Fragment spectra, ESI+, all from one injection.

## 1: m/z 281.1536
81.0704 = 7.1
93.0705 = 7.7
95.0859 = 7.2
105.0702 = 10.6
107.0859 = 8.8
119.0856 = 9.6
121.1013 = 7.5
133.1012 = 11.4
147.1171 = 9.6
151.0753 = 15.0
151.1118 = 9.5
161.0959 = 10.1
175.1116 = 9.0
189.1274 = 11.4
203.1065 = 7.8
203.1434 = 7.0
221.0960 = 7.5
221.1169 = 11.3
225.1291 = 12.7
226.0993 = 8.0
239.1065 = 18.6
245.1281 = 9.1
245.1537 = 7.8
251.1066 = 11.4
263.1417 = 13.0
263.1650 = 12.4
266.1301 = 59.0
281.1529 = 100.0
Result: Ion formula C19H21O2+; adduct and structure open. RT = 8.4 min.
Fragment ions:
  81.0704 C6H9+
  93.0705 C7H9+
  95.0859 C7H11+
  105.0702 C8H9+
  107.0859 C8H11+
  119.0856 C9H11+
  147.1171 C11H15+
  151.0753 C9H11O2+
  151.1118 C10H15O+
  161.0959 C11H13O+
  175.1116 C12H15O+
  189.1274 C13H17O+ (loss of C6H4O)
  203.1065 C13H15O2+ (loss of C6H6)
  221.0960 C16H13O+ (loss of C3H8O)
  225.1291 C16H17O+ (loss of C3H4O)
  226.0993 C15H14O2+•
  239.1065 C16H15O2+ (loss of C3H6)
  251.1066 C17H15O2+ (loss of C2H6)
  266.1301 C18H18O2+•
  281.1529 precursor

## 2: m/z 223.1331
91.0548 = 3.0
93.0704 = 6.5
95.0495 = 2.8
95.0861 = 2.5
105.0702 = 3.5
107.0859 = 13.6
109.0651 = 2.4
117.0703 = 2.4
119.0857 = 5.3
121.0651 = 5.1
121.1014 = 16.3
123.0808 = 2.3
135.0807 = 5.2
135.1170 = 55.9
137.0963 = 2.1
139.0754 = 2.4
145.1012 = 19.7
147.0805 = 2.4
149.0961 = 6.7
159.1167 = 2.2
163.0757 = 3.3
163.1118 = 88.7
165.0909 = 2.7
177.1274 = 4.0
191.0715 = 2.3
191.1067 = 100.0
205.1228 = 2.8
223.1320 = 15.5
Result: Ion formula C13H19O3+; adduct and structure open. RT = 8.4 min.
Fragment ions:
  93.0704 C7H9+
  107.0859 C8H11+
  119.0857 C9H11+
  121.0651 C8H9O+
  135.0807 C9H11O+ (loss of C4H8O2)
  135.1170 C10H15+ (loss of C3H4O3)
  149.0961 C10H13O+ (loss of C3H6O2)
  163.1118 C11H15O+ (loss of C2H4O2)
  177.1274 C12H17O+ (loss of CH2O2)
  191.1067 C12H15O2+ (loss of CH4O)
  223.1320 precursor

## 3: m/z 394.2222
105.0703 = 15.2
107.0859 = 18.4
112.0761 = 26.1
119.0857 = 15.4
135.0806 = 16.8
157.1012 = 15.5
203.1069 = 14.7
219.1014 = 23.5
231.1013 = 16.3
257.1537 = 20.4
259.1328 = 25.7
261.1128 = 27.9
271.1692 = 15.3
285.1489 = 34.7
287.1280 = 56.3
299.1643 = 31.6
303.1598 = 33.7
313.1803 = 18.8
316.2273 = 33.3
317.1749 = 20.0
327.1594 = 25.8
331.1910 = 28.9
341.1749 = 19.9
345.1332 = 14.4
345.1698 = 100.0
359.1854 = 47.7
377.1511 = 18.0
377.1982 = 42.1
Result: Ion formula C21H32NO6+; adduct and structure open. RT = 8.5 min.
Fragment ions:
  105.0703 C8H9+
  107.0859 C8H11+
  119.0857 C9H11+
  135.0806 C9H11O+
  203.1069 C13H15O2+
  219.1014 C13H15O3+
  231.1013 C14H15O3+
  257.1537 C17H21O2+
  259.1328 C16H19O3+
  261.1128 C15H17O4+
  271.1692 C18H23O2+
  285.1489 C18H21O3+
  299.1643 C19H23O3+ (loss of C2H9NO3)
  303.1598 C18H23O4+ (loss of C3H9NO2)
  313.1803 C20H25O3+ (loss of CH7NO3)
  316.2273 C20H30NO2+ (loss of CH2O4)
  317.1749 C19H25O4+ (loss of C2H7NO2)
  327.1594 C20H23O4+ (loss of CH9NO2)
  331.1910 C20H27O4+ (loss of CH5NO2)
  341.1749 C21H25O4+ (loss of 2 H2O + NH3)
  345.1698 C20H25O5+ (loss of CH7NO)
  359.1854 C21H27O5+ (loss of H2O + NH3)
  377.1982 C21H29O6+ (loss of NH3)

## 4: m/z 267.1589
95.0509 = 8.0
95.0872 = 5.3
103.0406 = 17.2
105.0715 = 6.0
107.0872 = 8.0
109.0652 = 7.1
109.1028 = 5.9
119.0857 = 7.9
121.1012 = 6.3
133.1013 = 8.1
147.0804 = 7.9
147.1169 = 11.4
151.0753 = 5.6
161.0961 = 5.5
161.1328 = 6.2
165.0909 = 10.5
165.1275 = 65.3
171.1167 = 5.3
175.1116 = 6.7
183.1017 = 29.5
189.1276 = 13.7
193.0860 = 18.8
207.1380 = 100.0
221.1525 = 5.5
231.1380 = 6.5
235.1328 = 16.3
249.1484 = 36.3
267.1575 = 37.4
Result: Ion formula C15H23O4+; adduct and structure open. RT = 8.5 min.
Fragment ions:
  109.0652 C7H9O+
  119.0857 C9H11+
  147.0804 C10H11O+
  147.1169 C11H15+
  151.0753 C9H11O2+
  161.0961 C11H13O+
  161.1328 C12H17+
  165.0909 C10H13O2+
  165.1275 C11H17O+
  171.1167 C13H15+ (loss of C2H8O4)
  175.1116 C12H15O+ (loss of C3H8O3)
  183.1017 C10H15O3+ (loss of C5H8O)
  189.1276 C13H17O+ (loss of C2H6O3)
  193.0860 C11H13O3+ (loss of C4H10O)
  207.1380 C13H19O2+ (loss of C2H4O2)
  231.1380 C15H19O2+ (loss of 2 H2O)
  235.1328 C14H19O3+ (loss of CH4O)
  249.1484 C15H21O3+ (loss of H2O)
  267.1575 precursor

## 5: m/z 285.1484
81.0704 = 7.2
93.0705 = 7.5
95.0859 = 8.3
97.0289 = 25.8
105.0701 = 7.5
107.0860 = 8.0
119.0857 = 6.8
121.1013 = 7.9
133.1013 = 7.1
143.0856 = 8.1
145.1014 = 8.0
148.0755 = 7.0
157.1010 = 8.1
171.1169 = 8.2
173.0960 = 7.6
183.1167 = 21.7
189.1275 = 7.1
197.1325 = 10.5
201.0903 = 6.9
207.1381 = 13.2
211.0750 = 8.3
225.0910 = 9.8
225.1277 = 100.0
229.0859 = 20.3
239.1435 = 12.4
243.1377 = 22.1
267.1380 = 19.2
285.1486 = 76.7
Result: Ion formula C18H21O3+; adduct and structure open. RT = 8.5 min.
Fragment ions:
  81.0704 C6H9+
  93.0705 C7H9+
  95.0859 C7H11+
  97.0289 C5H5O2+
  105.0701 C8H9+
  107.0860 C8H11+
  119.0857 C9H11+
  143.0856 C11H11+
  171.1169 C13H15+
  173.0960 C12H13O+
  183.1167 C14H15+
  189.1275 C13H17O+ (loss of C5H4O2)
  197.1325 C15H17+ (loss of C3H4O3)
  225.0910 C15H13O2+ (loss of C3H8O)
  225.1277 C16H17O+ (loss of C2H4O2)
  229.0859 C14H13O3+ (loss of C4H8)
  239.1435 C17H19O+ (loss of CH2O2)
  267.1380 C18H19O2+ (loss of H2O)
  285.1486 precursor

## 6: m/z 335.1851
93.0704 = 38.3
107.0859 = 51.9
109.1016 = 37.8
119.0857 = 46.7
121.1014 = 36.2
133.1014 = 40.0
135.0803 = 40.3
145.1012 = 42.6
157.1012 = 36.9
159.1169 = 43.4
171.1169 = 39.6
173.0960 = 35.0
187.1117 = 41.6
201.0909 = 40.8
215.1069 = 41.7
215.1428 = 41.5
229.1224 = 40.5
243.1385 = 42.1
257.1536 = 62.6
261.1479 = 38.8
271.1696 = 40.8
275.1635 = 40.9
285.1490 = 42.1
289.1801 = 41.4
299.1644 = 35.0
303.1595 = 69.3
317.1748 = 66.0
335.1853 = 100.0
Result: Ion formula C19H27O5+; adduct and structure open. RT = 8.6 min.
Fragment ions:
  93.0704 C7H9+
  107.0859 C8H11+
  109.1016 C8H13+
  119.0857 C9H11+
  135.0803 C9H11O+
  159.1169 C12H15+
  171.1169 C13H15+
  173.0960 C12H13O+
  187.1117 C13H15O+
  201.0909 C13H13O2+
  215.1069 C14H15O2+
  215.1428 C15H19O+
  229.1224 C15H17O2+
  243.1385 C16H19O2+ (loss of C3H8O3)
  257.1536 C17H21O2+ (loss of C2H6O3)
  271.1696 C18H23O2+ (loss of CH2O2 + H2O)
  285.1490 C18H21O3+ (loss of CH6O2)
  289.1801 C18H25O3+ (loss of CH2O2)
  299.1644 C19H23O3+ (loss of 2 H2O)
  303.1595 C18H23O4+ (loss of CH4O)
  317.1748 C19H25O4+ (loss of H2O)
  335.1853 precursor

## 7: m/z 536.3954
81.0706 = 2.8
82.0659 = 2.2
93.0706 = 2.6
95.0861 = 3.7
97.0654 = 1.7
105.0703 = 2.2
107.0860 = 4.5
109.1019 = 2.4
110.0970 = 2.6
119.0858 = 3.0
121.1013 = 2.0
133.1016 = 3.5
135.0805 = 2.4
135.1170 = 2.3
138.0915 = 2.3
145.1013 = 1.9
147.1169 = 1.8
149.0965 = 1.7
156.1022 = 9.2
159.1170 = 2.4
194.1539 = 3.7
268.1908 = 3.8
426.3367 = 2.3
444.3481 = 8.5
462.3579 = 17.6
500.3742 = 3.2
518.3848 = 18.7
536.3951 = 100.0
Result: Ion formula C31H54NO6+; adduct and structure open. RT = 8.7 min.
Fragment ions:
  81.0706 C6H9+
  82.0659 C5H8N+
  93.0706 C7H9+
  95.0861 C7H11+
  97.0654 C6H9O+
  105.0703 C8H9+
  107.0860 C8H11+
  109.1019 C8H13+
  110.0970 C7H12N+
  119.0858 C9H11+
  135.0805 C9H11O+
  135.1170 C10H15+
  138.0915 C8H12NO+
  147.1169 C11H15+
  149.0965 C10H13O+
  156.1022 C8H14NO2+
  159.1170 C12H15+
  194.1539 C12H20NO+
  268.1908 C15H26NO3+
  426.3367 C28H44NO2+
  444.3481 C28H46NO3+ (loss of C3H8O3)
  462.3579 C28H48NO4+ (loss of C3H6O2)
  500.3742 C31H50NO4+ (loss of 2 H2O)
  518.3848 C31H52NO5+ (loss of H2O)
  536.3951 precursor

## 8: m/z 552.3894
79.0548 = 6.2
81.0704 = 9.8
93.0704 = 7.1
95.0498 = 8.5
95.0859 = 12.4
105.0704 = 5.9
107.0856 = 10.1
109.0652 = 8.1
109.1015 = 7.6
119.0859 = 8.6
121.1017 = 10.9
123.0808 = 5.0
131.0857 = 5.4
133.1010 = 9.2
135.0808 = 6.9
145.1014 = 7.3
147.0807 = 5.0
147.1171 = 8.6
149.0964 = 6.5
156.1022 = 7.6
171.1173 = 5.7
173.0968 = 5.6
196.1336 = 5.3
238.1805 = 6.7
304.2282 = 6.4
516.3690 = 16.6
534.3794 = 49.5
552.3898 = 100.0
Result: Ion formula C31H54NO7+; adduct and structure open. RT = 8.7 min.
Fragment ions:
  79.0548 C6H7+
  81.0704 C6H9+
  93.0704 C7H9+
  95.0498 C6H7O+
  95.0859 C7H11+
  105.0704 C8H9+
  107.0856 C8H11+
  109.0652 C7H9O+
  109.1015 C8H13+
  119.0859 C9H11+
  123.0808 C8H11O+
  131.0857 C10H11+
  135.0808 C9H11O+
  147.0807 C10H11O+
  147.1171 C11H15+
  149.0964 C10H13O+
  156.1022 C8H14NO2+
  171.1173 C13H15+
  173.0968 C12H13O+
  196.1336 C11H18NO2+
  238.1805 C14H24NO2+
  304.2282 C19H30NO2+
  516.3690 C31H50NO5+ (loss of 2 H2O)
  534.3794 C31H52NO6+ (loss of H2O)
  552.3898 precursor

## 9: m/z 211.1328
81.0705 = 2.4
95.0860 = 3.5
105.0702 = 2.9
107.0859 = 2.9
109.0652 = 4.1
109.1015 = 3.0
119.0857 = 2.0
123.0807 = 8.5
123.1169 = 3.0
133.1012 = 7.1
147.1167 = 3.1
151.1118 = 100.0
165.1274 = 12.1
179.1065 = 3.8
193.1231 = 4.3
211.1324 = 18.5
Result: C12H19O3+; most likely C12H18O3 as [M+H]+. No structure assigned. RT = 8.7 min.
Fragment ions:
  109.0652 C7H9O+
  123.0807 C8H11O+ (loss of C4H8O2)
  151.1118 C10H15O+ (loss of C2H4O2)
  165.1274 C11H17O+ (loss of CH2O2)
  193.1231 C12H17O2+ (loss of H2O)
  211.1324 precursor
Candidates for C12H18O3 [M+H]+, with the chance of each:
  0.21 Jasmonic acid, CCC=CCC1C(=O)CCC1CC(=O)O
  0.09 CCCc1oc(CCC(=O)O)c(C)c1C (in silico)
  0.70 something else

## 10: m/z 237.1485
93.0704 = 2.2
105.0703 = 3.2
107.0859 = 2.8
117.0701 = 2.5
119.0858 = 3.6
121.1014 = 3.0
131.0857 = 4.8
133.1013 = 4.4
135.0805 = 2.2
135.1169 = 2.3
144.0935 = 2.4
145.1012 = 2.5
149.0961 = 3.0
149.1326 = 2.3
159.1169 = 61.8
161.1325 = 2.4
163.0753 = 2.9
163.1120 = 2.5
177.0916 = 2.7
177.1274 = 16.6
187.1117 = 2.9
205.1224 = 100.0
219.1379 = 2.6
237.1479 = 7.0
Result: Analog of Methyl jasmonate (CCC=CCC1C(=O)CCC1CC(=O)OC); mass difference +12.0000, +C. 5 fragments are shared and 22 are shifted. Formula C14H20O3, [M+H]+. The scaffold is a hypothesis. RT = 8.7 min.
Fragment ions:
  93.0704 C7H9+
  105.0703 C8H9+
  107.0859 C8H11+
  117.0701 C9H9+
  119.0858 C9H11+
  131.0857 C10H11+
  135.0805 C9H11O+
  135.1169 C10H15+
  149.0961 C10H13O+ (loss of C4H8O2)
  149.1326 C11H17+ (loss of C3H4O3)
  159.1169 C12H15+ (loss of C2H6O3)
  161.1325 C12H17+ (loss of C2H4O3)
  163.0753 C10H11O2+ (loss of C4H10O)
  163.1120 C11H15O+ (loss of C3H6O2)
  177.0916 C11H13O2+ (loss of C3H8O)
  177.1274 C12H17O+ (loss of C2H4O2)
  187.1117 C13H15O+ (loss of CH6O2)
  205.1224 C13H17O2+ (loss of CH4O)
  219.1379 C14H19O2+ (loss of H2O)
  237.1479 precursor

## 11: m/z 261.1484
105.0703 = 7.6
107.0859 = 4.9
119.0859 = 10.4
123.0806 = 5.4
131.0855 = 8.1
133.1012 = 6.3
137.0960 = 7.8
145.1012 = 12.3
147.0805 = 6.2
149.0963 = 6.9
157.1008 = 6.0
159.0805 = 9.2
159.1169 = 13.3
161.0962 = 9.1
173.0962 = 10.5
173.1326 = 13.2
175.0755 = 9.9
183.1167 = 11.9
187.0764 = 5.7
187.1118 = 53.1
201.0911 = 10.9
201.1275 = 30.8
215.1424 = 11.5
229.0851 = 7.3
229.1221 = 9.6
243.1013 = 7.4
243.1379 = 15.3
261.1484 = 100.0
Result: Ion formula C16H21O3+; adduct and structure open. RT = 8.8 min.
Fragment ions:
  105.0703 C8H9+
  107.0859 C8H11+
  119.0859 C9H11+
  123.0806 C8H11O+
  131.0855 C10H11+
  137.0960 C9H13O+
  147.0805 C10H11O+
  149.0963 C10H13O+
  159.0805 C11H11O+
  159.1169 C12H15+
  161.0962 C11H13O+
  173.0962 C12H13O+ (loss of C4H8O2)
  173.1326 C13H17+ (loss of C3H4O3)
  175.0755 C11H11O2+ (loss of C5H10O)
  183.1167 C14H15+ (loss of C2H6O3)
  187.0764 C12H11O2+ (loss of C4H10O)
  187.1118 C13H15O+ (loss of C3H6O2)
  201.0911 C13H13O2+ (loss of C3H8O)
  201.1275 C14H17O+ (loss of C2H4O2)
  229.1221 C15H17O2+ (loss of CH4O)
  243.1379 C16H19O2+ (loss of H2O)
  261.1484 precursor

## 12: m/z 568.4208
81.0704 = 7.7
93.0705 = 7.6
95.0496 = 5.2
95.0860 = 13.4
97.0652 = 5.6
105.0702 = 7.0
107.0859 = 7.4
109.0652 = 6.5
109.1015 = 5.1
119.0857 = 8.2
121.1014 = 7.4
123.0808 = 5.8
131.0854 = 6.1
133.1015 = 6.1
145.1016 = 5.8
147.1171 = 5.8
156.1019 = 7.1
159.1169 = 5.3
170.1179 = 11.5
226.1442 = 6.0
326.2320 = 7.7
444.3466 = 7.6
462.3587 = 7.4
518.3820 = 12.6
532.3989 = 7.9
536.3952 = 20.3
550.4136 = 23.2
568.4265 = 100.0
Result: No confident match or formula. RT = 8.8 min

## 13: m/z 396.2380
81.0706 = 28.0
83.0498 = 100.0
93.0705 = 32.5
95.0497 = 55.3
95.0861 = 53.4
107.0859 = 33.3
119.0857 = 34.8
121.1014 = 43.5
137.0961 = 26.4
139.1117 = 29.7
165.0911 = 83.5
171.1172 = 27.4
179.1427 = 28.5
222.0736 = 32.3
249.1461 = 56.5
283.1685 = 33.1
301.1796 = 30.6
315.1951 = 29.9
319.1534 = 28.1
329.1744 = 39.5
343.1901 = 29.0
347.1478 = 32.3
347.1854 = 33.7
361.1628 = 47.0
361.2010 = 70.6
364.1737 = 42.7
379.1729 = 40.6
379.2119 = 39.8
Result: C21H34NO6+; most likely C21H30O6 as [M+NH4]+. No structure assigned. RT = 8.8 min.
Fragment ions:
  81.0706 C6H9+
  83.0498 C5H7O+
  93.0705 C7H9+
  95.0497 C6H7O+
  95.0861 C7H11+
  107.0859 C8H11+
  119.0857 C9H11+
  137.0961 C9H13O+
  139.1117 C9H15O+
  165.0911 C10H13O2+
  171.1172 C13H15+
  179.1427 C12H19O+
  347.1854 C20H27O5+ (loss of CH7NO)
  361.2010 C21H29O5+ (loss of H2O + NH3)
  379.2119 C21H31O6+ (loss of NH3)

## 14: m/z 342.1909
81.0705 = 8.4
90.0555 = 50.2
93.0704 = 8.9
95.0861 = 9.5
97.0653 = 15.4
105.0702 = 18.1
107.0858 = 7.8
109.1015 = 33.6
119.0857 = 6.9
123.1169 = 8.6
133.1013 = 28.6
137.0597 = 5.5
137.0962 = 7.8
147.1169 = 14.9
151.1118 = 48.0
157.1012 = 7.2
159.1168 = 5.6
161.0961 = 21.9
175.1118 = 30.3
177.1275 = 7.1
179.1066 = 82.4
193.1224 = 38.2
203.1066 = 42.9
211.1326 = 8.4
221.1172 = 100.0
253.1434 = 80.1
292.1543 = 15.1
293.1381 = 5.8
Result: Ion formula C17H28NO6+; adduct and structure open. RT = 8.8 min.
Fragment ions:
  81.0705 C6H9+
  90.0555 C3H8NO2+
  93.0704 C7H9+
  95.0861 C7H11+
  97.0653 C6H9O+
  105.0702 C8H9+
  107.0858 C8H11+
  109.1015 C8H13+
  119.0857 C9H11+
  123.1169 C9H15+
  137.0597 C8H9O2+
  137.0962 C9H13O+
  147.1169 C11H15+
  151.1118 C10H15O+
  159.1168 C12H15+
  161.0961 C11H13O+
  175.1118 C12H15O+
  177.1275 C12H17O+
  179.1066 C11H15O2+
  193.1224 C12H17O2+
  221.1172 C13H17O3+
  253.1434 C14H21O4+ (loss of C3H7NO2)
  292.1543 C16H22NO4+ (loss of CH6O2)

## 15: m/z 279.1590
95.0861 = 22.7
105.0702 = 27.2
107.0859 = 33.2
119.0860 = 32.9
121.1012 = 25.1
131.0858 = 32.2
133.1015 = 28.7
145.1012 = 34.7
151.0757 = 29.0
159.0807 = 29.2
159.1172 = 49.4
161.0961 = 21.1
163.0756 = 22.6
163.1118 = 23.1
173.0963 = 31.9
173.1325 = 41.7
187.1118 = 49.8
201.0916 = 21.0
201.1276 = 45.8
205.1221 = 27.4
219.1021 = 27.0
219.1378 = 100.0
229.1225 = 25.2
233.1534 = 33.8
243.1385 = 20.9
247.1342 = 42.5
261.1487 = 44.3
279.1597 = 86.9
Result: Ion formula C16H23O4+; adduct and structure open. RT = 8.8 min.
Fragment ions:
  95.0861 C7H11+
  105.0702 C8H9+
  107.0859 C8H11+
  119.0860 C9H11+
  131.0858 C10H11+
  151.0757 C9H11O2+
  159.0807 C11H11O+
  159.1172 C12H15+
  161.0961 C11H13O+
  163.0756 C10H11O2+
  163.1118 C11H15O+
  173.0963 C12H13O+
  173.1325 C13H17+
  187.1118 C13H15O+ (loss of C3H8O3)
  201.0916 C13H13O2+ (loss of C3H10O2)
  201.1276 C14H17O+ (loss of C2H6O3)
  205.1221 C13H17O2+ (loss of C3H6O2)
  219.1021 C13H15O3+ (loss of C3H8O)
  219.1378 C14H19O2+ (loss of C2H4O2)
  229.1225 C15H17O2+ (loss of CH6O2)
  243.1385 C16H19O2+ (loss of 2 H2O)
  247.1342 C15H19O3+ (loss of CH4O)
  261.1487 C16H21O3+ (loss of H2O)
  279.1597 precursor

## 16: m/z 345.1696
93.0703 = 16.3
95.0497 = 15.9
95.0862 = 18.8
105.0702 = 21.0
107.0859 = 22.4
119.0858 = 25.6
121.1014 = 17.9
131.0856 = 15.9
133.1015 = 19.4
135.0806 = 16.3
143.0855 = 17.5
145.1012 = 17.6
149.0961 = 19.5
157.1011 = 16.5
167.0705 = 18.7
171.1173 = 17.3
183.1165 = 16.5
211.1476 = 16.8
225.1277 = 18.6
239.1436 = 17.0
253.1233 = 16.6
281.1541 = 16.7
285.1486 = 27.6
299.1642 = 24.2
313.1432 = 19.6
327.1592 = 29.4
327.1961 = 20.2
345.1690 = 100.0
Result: Ion formula C20H25O5+; adduct and structure open. RT = 8.9 min.
Fragment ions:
  93.0703 C7H9+
  95.0497 C6H7O+
  95.0862 C7H11+
  105.0702 C8H9+
  107.0859 C8H11+
  119.0858 C9H11+
  131.0856 C10H11+
  135.0806 C9H11O+
  143.0855 C11H11+
  149.0961 C10H13O+
  167.0705 C9H11O3+
  171.1173 C13H15+
  183.1165 C14H15+
  225.1277 C16H17O+
  239.1436 C17H19O+
  253.1233 C17H17O2+ (loss of C3H8O3)
  281.1541 C19H21O2+ (loss of CH2O2 + H2O)
  285.1486 C18H21O3+ (loss of C2H4O2)
  299.1642 C19H23O3+ (loss of CH2O2)
  327.1592 C20H23O4+ (loss of H2O)
  345.1690 precursor

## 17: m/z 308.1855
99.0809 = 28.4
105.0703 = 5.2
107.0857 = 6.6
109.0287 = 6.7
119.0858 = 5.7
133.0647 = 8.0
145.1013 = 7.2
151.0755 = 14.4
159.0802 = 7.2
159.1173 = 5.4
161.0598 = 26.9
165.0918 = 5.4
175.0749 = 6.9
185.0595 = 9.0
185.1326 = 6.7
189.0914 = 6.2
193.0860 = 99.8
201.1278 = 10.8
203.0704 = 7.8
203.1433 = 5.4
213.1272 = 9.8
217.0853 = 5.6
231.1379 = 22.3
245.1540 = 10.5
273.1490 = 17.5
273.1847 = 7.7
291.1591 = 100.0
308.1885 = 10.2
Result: C17H26NO4+; most likely C17H22O4 as [M+NH4]+. No structure assigned. RT = 8.9 min.
Fragment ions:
  99.0809 C6H11O+
  105.0703 C8H9+
  107.0857 C8H11+
  109.0287 C6H5O2+
  119.0858 C9H11+
  133.0647 C9H9O+
  151.0755 C9H11O2+
  159.0802 C11H11O+
  159.1173 C12H15+
  161.0598 C10H9O2+
  165.0918 C10H13O2+
  185.1326 C14H17+
  189.0914 C12H13O2+
  193.0860 C11H13O3+
  201.1278 C14H17O+
  203.1433 C14H19O+
  213.1272 C15H17O+ (loss of C2H9NO3)
  231.1379 C15H19O2+ (loss of C2H7NO2)
  245.1540 C16H21O2+ (loss of CH5NO2)
  273.1490 C17H21O3+ (loss of H2O + NH3)
  291.1591 C17H23O4+ (loss of NH3)
  308.1885 precursor

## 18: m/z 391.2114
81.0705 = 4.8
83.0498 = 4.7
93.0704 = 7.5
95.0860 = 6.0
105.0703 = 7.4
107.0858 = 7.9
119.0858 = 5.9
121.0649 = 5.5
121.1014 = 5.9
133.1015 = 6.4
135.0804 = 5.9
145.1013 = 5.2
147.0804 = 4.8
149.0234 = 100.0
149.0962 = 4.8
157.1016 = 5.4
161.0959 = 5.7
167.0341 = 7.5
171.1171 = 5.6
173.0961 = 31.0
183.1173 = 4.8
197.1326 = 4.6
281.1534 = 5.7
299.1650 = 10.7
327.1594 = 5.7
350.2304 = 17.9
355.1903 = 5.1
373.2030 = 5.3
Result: Ion formula C22H31O6+; adduct and structure open. RT = 8.9 min.
Fragment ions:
  81.0705 C6H9+
  83.0498 C5H7O+
  93.0704 C7H9+
  95.0860 C7H11+
  105.0703 C8H9+
  107.0858 C8H11+
  119.0858 C9H11+
  121.0649 C8H9O+
  135.0804 C9H11O+
  147.0804 C10H11O+
  149.0234 C8H5O3+
  149.0962 C10H13O+
  161.0959 C11H13O+
  167.0341 C8H7O4+
  171.1171 C13H15+
  173.0961 C12H13O+
  183.1173 C14H15+
  197.1326 C15H17+
  299.1650 C19H23O3+ (loss of C3H8O3)
  327.1594 C20H23O4+ (loss of C2H8O2)
  355.1903 C22H27O4+ (loss of 2 H2O)
  373.2030 C22H29O5+ (loss of H2O)

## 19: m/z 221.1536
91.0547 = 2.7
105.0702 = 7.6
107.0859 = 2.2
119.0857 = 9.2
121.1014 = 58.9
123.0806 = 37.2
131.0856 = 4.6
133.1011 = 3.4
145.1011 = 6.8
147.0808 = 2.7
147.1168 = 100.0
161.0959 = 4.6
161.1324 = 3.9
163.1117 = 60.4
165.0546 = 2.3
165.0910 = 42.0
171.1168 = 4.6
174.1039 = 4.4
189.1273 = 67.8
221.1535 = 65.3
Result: Ion formula C14H21O2+; adduct and structure open. RT = 8.9 min.
Fragment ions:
  105.0702 C8H9+
  119.0857 C9H11+
  123.0806 C8H11O+ (loss of C6H10O)
  131.0856 C10H11+ (loss of C4H10O2)
  147.1168 C11H15+ (loss of C3H6O2)
  161.0959 C11H13O+ (loss of C3H8O)
  163.1117 C11H15O+ (loss of C3H6O)
  165.0910 C10H13O2+ (loss of C4H8)
  171.1168 C13H15+ (loss of CH6O2)
  189.1273 C13H17O+ (loss of CH4O)
  221.1535 precursor

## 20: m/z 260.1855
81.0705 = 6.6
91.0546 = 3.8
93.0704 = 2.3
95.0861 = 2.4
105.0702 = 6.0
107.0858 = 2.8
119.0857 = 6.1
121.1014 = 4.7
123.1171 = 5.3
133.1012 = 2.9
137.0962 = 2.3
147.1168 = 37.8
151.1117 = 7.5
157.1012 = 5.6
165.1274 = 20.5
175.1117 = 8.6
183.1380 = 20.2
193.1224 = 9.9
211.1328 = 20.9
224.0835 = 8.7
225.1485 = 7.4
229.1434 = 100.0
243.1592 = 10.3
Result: Ion formula C13H26NO4+; adduct and structure open. RT = 8.9 min.
Fragment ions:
  81.0705 C6H9+
  105.0702 C8H9+
  119.0857 C9H11+
  123.1171 C9H15+
  147.1168 C11H15+
  151.1117 C10H15O+
  165.1274 C11H17O+ (loss of C2H9NO3)
  175.1117 C12H15O+ (loss of CH11NO3)
  183.1380 C11H19O2+ (loss of C2H7NO2)
  193.1224 C12H17O2+ (loss of CH9NO2)
  211.1328 C12H19O3+ (loss of CH7NO)
  225.1485 C13H21O3+ (loss of H2O + NH3)
  229.1434 C12H21O4+ (loss of CH5N)
  243.1592 C13H23O4+ (loss of NH3)

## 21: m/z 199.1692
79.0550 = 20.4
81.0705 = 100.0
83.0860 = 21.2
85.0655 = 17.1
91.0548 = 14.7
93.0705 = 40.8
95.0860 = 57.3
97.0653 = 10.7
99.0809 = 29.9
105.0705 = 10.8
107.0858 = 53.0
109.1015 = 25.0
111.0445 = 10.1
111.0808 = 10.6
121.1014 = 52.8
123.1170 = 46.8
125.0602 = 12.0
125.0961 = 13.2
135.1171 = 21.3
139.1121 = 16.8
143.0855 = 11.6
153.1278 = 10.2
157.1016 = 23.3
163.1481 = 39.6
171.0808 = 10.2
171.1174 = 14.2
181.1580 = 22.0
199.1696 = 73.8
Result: Ion formula C12H23O2+; adduct and structure open. RT = 8.9 min.
Fragment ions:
  79.0550 C6H7+
  81.0705 C6H9+
  83.0860 C6H11+
  85.0655 C5H9O+
  91.0548 C7H7+
  93.0705 C7H9+
  95.0860 C7H11+
  97.0653 C6H9O+
  99.0809 C6H11O+
  105.0705 C8H9+ (loss of C4H14O2)
  107.0858 C8H11+ (loss of C4H12O2)
  109.1015 C8H13+ (loss of C4H10O2)
  111.0808 C7H11O+ (loss of C5H12O)
  123.1170 C9H15+ (loss of C3H8O2)
  125.0961 C8H13O+ (loss of C4H10O)
  135.1171 C10H15+ (loss of C2H8O2)
  139.1121 C9H15O+ (loss of C3H8O)
  153.1278 C10H17O+ (loss of C2H6O)
  163.1481 C12H19+ (loss of 2 H2O)
  199.1696 precursor

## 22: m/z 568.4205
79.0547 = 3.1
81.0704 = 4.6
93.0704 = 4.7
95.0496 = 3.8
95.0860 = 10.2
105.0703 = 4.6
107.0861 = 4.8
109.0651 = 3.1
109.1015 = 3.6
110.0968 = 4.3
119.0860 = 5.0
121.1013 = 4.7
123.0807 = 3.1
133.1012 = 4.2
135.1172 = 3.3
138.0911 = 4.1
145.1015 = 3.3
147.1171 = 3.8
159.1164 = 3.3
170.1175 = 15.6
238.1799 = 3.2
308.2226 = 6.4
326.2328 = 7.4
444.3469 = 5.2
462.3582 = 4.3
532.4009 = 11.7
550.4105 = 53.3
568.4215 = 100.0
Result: Ion formula C32H58NO7+; adduct and structure open. RT = 8.9 min.
Fragment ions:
  79.0547 C6H7+
  81.0704 C6H9+
  93.0704 C7H9+
  95.0496 C6H7O+
  95.0860 C7H11+
  105.0703 C8H9+
  107.0861 C8H11+
  109.0651 C7H9O+
  109.1015 C8H13+
  110.0968 C7H12N+
  119.0860 C9H11+
  123.0807 C8H11O+
  135.1172 C10H15+
  138.0911 C8H12NO+
  147.1171 C11H15+
  159.1164 C12H15+
  170.1175 C9H16NO2+
  308.2226 C18H30NO3+
  326.2328 C18H32NO4+
  462.3582 C28H48NO4+
  532.4009 C32H54NO5+ (loss of 2 H2O)
  550.4105 C32H56NO6+ (loss of H2O)
  568.4215 precursor

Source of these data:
Source given for the study: environmental samples
MS platform: Q Exactive
Preparation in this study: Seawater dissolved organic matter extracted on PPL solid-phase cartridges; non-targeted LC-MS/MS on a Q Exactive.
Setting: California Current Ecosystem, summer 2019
Extract: PPL solid-phase extraction
Material: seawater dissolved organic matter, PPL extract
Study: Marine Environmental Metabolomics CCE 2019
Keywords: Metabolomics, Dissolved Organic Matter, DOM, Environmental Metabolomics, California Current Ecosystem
